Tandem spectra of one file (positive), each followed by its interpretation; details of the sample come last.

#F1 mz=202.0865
WEAK, up to 5% | 117.057,130.065 [C9H8N+],132.081 [C9H10N+],202.087 [C12H12NO2+ precursor]
MEDIUM, 5 to 25% | 115.054 [C9H7+],142.065 [C10H8N+],143.073 [C10H9N+•],144.045 [C9H6NO+],145.052,170.061 [C11H8NO+]
STRONG, over 25% | 160.076 [C10H10NO+]
Identity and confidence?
Level 3: related to the [M+H-H2O]+ ion of Indolelactic acid, O=C(O)C(O)Cc1c[nH]c2ccccc12, with +CH2 (+14.0157 Da). Ion formula C12H12NO2+. The link is tentative. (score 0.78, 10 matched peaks). RT = 219 s

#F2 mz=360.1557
WEAK, up to 5% | 166.086,169.097,199.110,200.118,245.129 [C14H17N2O2+],260.140,263.139 [C14H19N2O3+],314.149
MEDIUM, 5 to 25% | 116.070 [C5H10NO2+],120.080 [C8H10N+],151.086 [C8H11N2O+],360.156 [C18H22N3O5+ precursor]
STRONG, over 25% | 70.065 [C4H8N+],217.134 [C13H17N2O+],272.140 [C15H18N3O2+],332.161 [C17H22N3O4+]
Which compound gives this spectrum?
Likely formula C18H21N3O5 ([M+H]+, ion C18H22N3O5+). RT = 219 s.
Possible structures for C18H21N3O5 [M+H]+ (probability): O=C(O)CC1NC(=O)C(Cc2ccccc2)NC(=O)C2CCCN2C1=O (in silico): 18% | O=C1COC(=O)C(Cc2ccccc2)NC(=O)C2CCCN2C(=O)CN1 (in silico): 3% | none of these: 79%

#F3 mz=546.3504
WEAK, up to 5% | 74.060 [C3H8NO+],101.071 [C4H9N2O+],143.118,169.134,183.113,197.129,269.186,286.792,408.335,528.338
MEDIUM, 5 to 25% | 72.081 [C4H10N+],120.065 [C4H10NO3+],201.123 [C9H17N2O3+],233.150 [C10H21N2O4+],268.203 [C14H26N3O2+],270.181 [C13H24N3O3+],316.188,334.199,381.288,399.299,409.282 [C21H37N4O4+],427.293
STRONG, over 25% | 86.096 [C5H12N+],185.165 [C10H21N2O+],187.144 [C9H19N2O2+],213.160 [C11H21N2O2+],215.139 [C10H19N2O3+],296.198,314.208
What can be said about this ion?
Likely formula C25H47N5O8 ([M+H]+, ion C25H48N5O8+). RT = 221 s

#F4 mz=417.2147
WEAK, up to 5% | 217.134,274.156,391.809
MEDIUM, 5 to 25% | 116.071 [C5H10NO2+],263.139 [C14H19N2O3+],302.151
STRONG, over 25% | 70.065 [C4H8N+],120.081 [C8H10N+],127.087 [C6H11N2O+],155.082 [C7H11N2O2+]
Annotation?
Likely formula C21H28N4O5 ([M+H]+, ion C21H29N4O5+). Likely class: Polypeptides. RT = 229 s.
Possible structures for C21H28N4O5 [M+H]+ (probability): NCC(=O)N1CCCC1C(=O)NC(Cc1ccccc1)C(=O)N1CCCC1C(=O)O (in silico): 21% | none of these: 79%

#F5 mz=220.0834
WEAK, up to 5% | 66.034 [C4H4N+]
MEDIUM, 5 to 25% | 55.934,96.961,120.056 [C6H6N3+],127.050 [C5H7N2O2+],128.951,132.044,133.027,143.045,148.050 [C7H6N3O+],149.047 [C6H5N4O+],150.066 [C7H8N3O+],160.039,167.057 [C6H7N4O2+],175.062 [C8H7N4O+],178.063,203.057 [C9H7N4O2+]
STRONG, over 25% | 67.029 [C3H3N2+],122.035 [C5H4N3O+],193.072 [C8H9N4O2+],220.084 [C9H10N5O2+ precursor]
Best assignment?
Tentative composition C9H10N5O2+. RT = 232 s

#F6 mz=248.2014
WEAK, up to 5% | 113.096,220.083
MEDIUM, 5 to 25% | 58.065 [C3H8N+],156.138 [C9H18NO+],248.202 [C16H26NO+ precursor]
STRONG, over 25% | 91.054 [C7H7+]
Annotation?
Likely formula C16H26NO ([M]+, ion C16H26NO+). Likely class: Benzene and substituted derivatives. RT = 232 s.
Possible structures for C16H26NO [M]+ (probability): CC(=O)CCCCC[N+](C)(C)Cc1ccccc1 (in silico): 23% | none of these: 77%

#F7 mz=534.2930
WEAK, up to 5% | 74.049,147.167,211.144 [C11H19N2O2+],383.778
MEDIUM, 5 to 25% | 86.096 [C5H12N+],116.070 [C5H10NO2+],326.208 [C16H28N3O4+]
STRONG, over 25% | 213.124 [C10H17N2O3+]
Annotation?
Likely formula C26H39N5O7 ([M+H]+, ion C26H40N5O7+). RT = 233 s

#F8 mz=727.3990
WEAK, up to 5% | 127.088,133.057,215.142,243.139,329.954
MEDIUM, 5 to 25% | 86.098,155.084,186.127 [C13H16N+],231.173,256.134 [C16H18NO2+],284.091 [C16H14NO4+],300.161 [C7H22N7O6+],369.221,415.229,514.207,610.327
STRONG, over 25% | 284.130,397.217,514.296
What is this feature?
Likely formula C32H54N8O11 ([M+H]+, ion C32H55N8O11+). Likely class: Carboxylic acids and derivatives. RT = 234 s.
Possible structures for C32H54N8O11 [M+H]+ (probability): CCC(C)C(NC(=O)C(CCC(=O)O)NC(=O)CNC(=O)C1CCCN1C(=O)C(NC(=O)C(N)CC(N)=O)C(C)C)C(=O)NC(C(=O)O)C(C)C (in silico): 8% | CC(C)CC(NC(=O)C(CCC(=O)O)NC(=O)CNC(=O)C1CCCN1C(=O)C(NC(=O)C(N)CC(N)=O)C(C)C)C(=O)NC(C(=O)O)C(C)C (in silico): 3% | none of these: 89%

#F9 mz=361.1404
WEAK, up to 5% | 152.071,199.087,214.110,228.090,271.108,297.124,343.129
MEDIUM, 5 to 25% | 178.086 [C10H12NO2+],185.108 [C12H13N2+],199.123 [C13H15N2+],200.095 [C12H12N2O+•],213.103 [C13H13N2O+],227.118 [C14H15N2O+],241.097 [C14H13N2O2+],315.134 [C17H19N2O4+],333.145 [C17H21N2O5+],361.140 [C18H21N2O6+ precursor]
STRONG, over 25% | 255.113 [C15H15N2O2+],273.124 [C15H17N2O3+],283.108 [C16H15N2O3+],301.119 [C16H17N2O4+]
What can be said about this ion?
Likely formula C18H20N2O6 ([M+H]+, ion C18H21N2O6+). RT = 236 s.
Possible structures for C18H20N2O6 [M+H]+ (probability): CC1=C(CCC(=O)O)C(=Cc2[nH]c(C=O)c(C)c2CCC(=O)O)NC1=O (in silico): 9% | Cc1c(-c2[nH]c(C=O)c(CCC(=O)O)c2C)[nH]c(C=O)c1CCC(=O)O (in silico): 3% | Cc1c(C=O)[nH]c(-c2[nH]c(C=O)c(C)c2CCC(=O)O)c1CCC(=O)O (in silico): 3% | none of these: 85%

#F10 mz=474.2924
WEAK, up to 5% | 152.107,173.092 [C7H13N2O3+],201.085,304.187 [C13H26N3O5+],385.243 [C18H33N4O5+],456.282
MEDIUM, 5 to 25% | 74.060 [C3H8NO+],171.113 [C8H15N2O2+],187.144 [C9H19N2O2+],215.140 [C10H19N2O3+],239.177,284.198,286.178
STRONG, over 25% | 86.096 [C5H12N+],143.118 [C7H15N2O+],191.103 [C7H15N2O4+]
What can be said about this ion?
Likely formula C21H39N5O7 ([M+H]+, ion C21H40N5O7+). RT = 237 s

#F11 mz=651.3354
WEAK, up to 5% | 114.020,214.152,215.139,297.075,360.192
MEDIUM, 5 to 25% | 129.102 [C6H13N2O+],157.133 [C8H17N2O+],169.133 [C9H17N2O+],187.144 [C9H19N2O2+],197.128 [C10H17N2O2+],249.160 [C14H21N2O2+],277.156 [C15H21N2O3+],297.109,334.178,405.214 [C20H29N4O5+],410.191 [C19H28N3O7+],490.302,510.460,518.299
STRONG, over 25% | 86.096 [C5H12N+],136.076 [C8H10NO+],143.118 [C7H15N2O+],171.113 [C8H15N2O2+],242.150 [C11H20N3O3+],327.240 [C16H31N4O3+],355.233
Annotation?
Likely formula C30H46N6O10 ([M+H]+, ion C30H47N6O10+). Likely class: Carboxylic acids and derivatives. RT = 243 s

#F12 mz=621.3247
WEAK, up to 5% | 85.040 [C3H5N2O+],159.092 [C10H11N2+],203.103,221.113 [C8H17N2O5+],270.125,272.175,284.161,316.187,484.256
MEDIUM, 5 to 25% | 86.096 [C5H12N+],129.066 [C5H9N2O2+],130.065 [C9H8N+],132.081 [C9H10N+],185.092 [C8H13N2O3+],187.087 [C11H11N2O+],187.144 [C9H19N2O2+],215.139 [C10H19N2O3+],298.176 [C14H24N3O4+],334.197 [C14H28N3O6+],401.219,502.265 [C25H36N5O6+]
STRONG, over 25% | 260.139 [C14H18N3O2+],288.135 [C15H18N3O3+]
Which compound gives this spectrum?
Likely formula C29H44N6O9 ([M+H]+, ion C29H45N6O9+). Likely class: Polypeptides. RT = 244 s

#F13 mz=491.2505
WEAK, up to 5% | 72.081,74.060,98.060,102.055 [C4H8NO2+],126.054,141.103,155.118,183.150,228.135,229.157,326.173,344.225
MEDIUM, 5 to 25% | 84.044 [C4H6NO+],86.096 [C5H12N+],116.071 [C5H10NO2+],120.081 [C8H10N+],183.113 [C9H15N2O2+],200.140 [C9H18N3O2+],245.129 [C14H17N2O2+],374.174,491.253 [C24H35N4O7+ precursor]
STRONG, over 25% | 70.065 [C4H8N+],199.108 [C9H15N2O3+],217.134 [C13H17N2O+],227.104,229.119,344.184
Best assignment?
Likely formula C24H34N4O7 ([M+H]+, ion C24H35N4O7+). Likely class: Polypeptides. RT = 246 s.
Possible structures for C24H34N4O7 [M+H]+ (probability): CC(C)C(NC(=O)C(CCC(=O)O)NC(=O)C1CCCN1C(=O)C(N)Cc1ccccc1)C(=O)O (in silico): 23% | none of these: 77%

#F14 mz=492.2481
MEDIUM, 5 to 25% | 71.069,86.096 [C5H12N+],90.984,108.129,120.081 [C8H10N+],121.084,121.915,130.065 [C9H8N+],170.060 [C11H8NO+],172.814,183.113 [C9H15N2O2+],184.116,199.108 [C9H15N2O3+],200.111,200.139 [C9H18N3O2+],217.134 [C13H17N2O+],218.138 [C10H20NO4+],227.104,228.107 [C7H18NO7+],229.119 [C10H17N2O4+],230.122,246.133 [C11H20NO5+],262.914,319.815,344.182 [C15H26N3O6+],345.185,447.108
STRONG, over 25% | 70.065 [C4H8N+],159.092 [C10H11N2+],173.128 [C8H17N2O2+],275.104,292.131 [C16H20O5+•]
What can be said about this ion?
Likely formula C23H33N5O7 ([M+H]+, ion C23H34N5O7+). Likely class: Polypeptides. RT = 246 s

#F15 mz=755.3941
WEAK, up to 5% | 183.149,264.134,300.119,316.150,325.186,326.170,343.197,354.165,397.136,413.202,423.226,482.224,510.218,755.389 [C33H55N8O12+ precursor]
MEDIUM, 5 to 25% | 86.096 [C5H12N+],167.081 [C8H11N2O2+],184.108 [C8H14N3O2+],195.076 [C9H11N2O3+],309.149 [C20H21O3+],527.245 [C22H35N6O9+]
STRONG, over 25% | 212.103 [C9H14N3O3+],229.155 [C11H21N2O3+],440.250
Best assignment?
Likely formula C33H54N8O12 ([M+H]+, ion C33H55N8O12+). RT = 248 s

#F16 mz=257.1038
MEDIUM, 5 to 25% | 159.092 [C10H11N2+],171.079,214.098 [C12H12N3O+]
STRONG, over 25% | 186.103 [C11H12N3+],257.103 [C13H13N4O2+ precursor]
What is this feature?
Likely formula C13H12N4O2 ([M+H]+, ion C13H13N4O2+). Likely class: Pteridines and derivatives. RT = 248 s.
Possible structures for C13H12N4O2 [M+H]+ (probability): Lumiflavin, Cc1cc2nc3c(O)nc(=O)nc-3n(C)c2cc1C: 61% | none of these: 39%

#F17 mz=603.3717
MEDIUM, 5 to 25% | 75.055 [C2H7N2O+],173.128 [C8H17N2O2+],183.113 [C9H15N2O2+],197.129 [C10H17N2O2+],197.165 [C11H21N2O+],211.181 [C12H23N2O+],225.160 [C12H21N2O2+],233.150,237.123 [C12H17N2O3+],239.176 [C13H23N2O2+],254.150 [C12H20N3O3+],272.161 [C12H22N3O4+],296.197 [C15H26N3O3+],322.213 [C17H28N3O3+],326.208 [C16H28N3O4+],334.197 [C14H28N3O6+],367.234 [C18H31N4O4+],385.244,415.254 [C19H35N4O6+],421.281 [C22H37N4O4+],433.268 [C24H37N2O5+],438.308 [C22H40N5O4+],456.319,484.312 [C23H42N5O6+],585.360 [C27H49N6O8+]
STRONG, over 25% | 86.096 [C5H12N+],143.118 [C7H15N2O+],171.113 [C8H15N2O2+],187.144 [C9H19N2O2+],201.123 [C9H17N2O3+],215.139 [C10H19N2O3+],270.182 [C13H24N3O3+],316.187 [C14H26N3O5+],353.218,371.229,466.302
What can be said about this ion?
Likely formula C27H50N6O9 ([M+H]+, ion C27H51N6O9+). Likely class: Carboxylic acids and derivatives. RT = 249 s

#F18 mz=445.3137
WEAK, up to 5% | 98.084,124.086,167.154,254.197,269.186
MEDIUM, 5 to 25% | 82.065 [C5H8N+],100.075 [C5H10NO+],128.107 [C7H14NO+],141.113 [C6H13N4+],142.097 [C6H12N3O+],195.149 [C11H19N2O+],212.175 [C11H22N3O+],237.171 [C12H21N4O+],367.270 [C19H35N4O3+],445.313 [C20H41N6O5+ precursor]
STRONG, over 25% | 86.096 [C5H12N+],99.091 [C5H11N2+],409.293 [C20H37N6O3+],427.303 [C20H39N6O4+]
Annotation?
Likely formula C20H40N6O5 ([M+H]+, ion C20H41N6O5+). Likely class: Carboxylic acids and derivatives. RT = 251 s

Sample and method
Source: Burkholderia
Mass spectrometer: Orbitrap ID-X
Sample metadata: medium: M20; extract: methanol pellet extraction; method: Orbitrap ID-X LC-MS/MS
Project: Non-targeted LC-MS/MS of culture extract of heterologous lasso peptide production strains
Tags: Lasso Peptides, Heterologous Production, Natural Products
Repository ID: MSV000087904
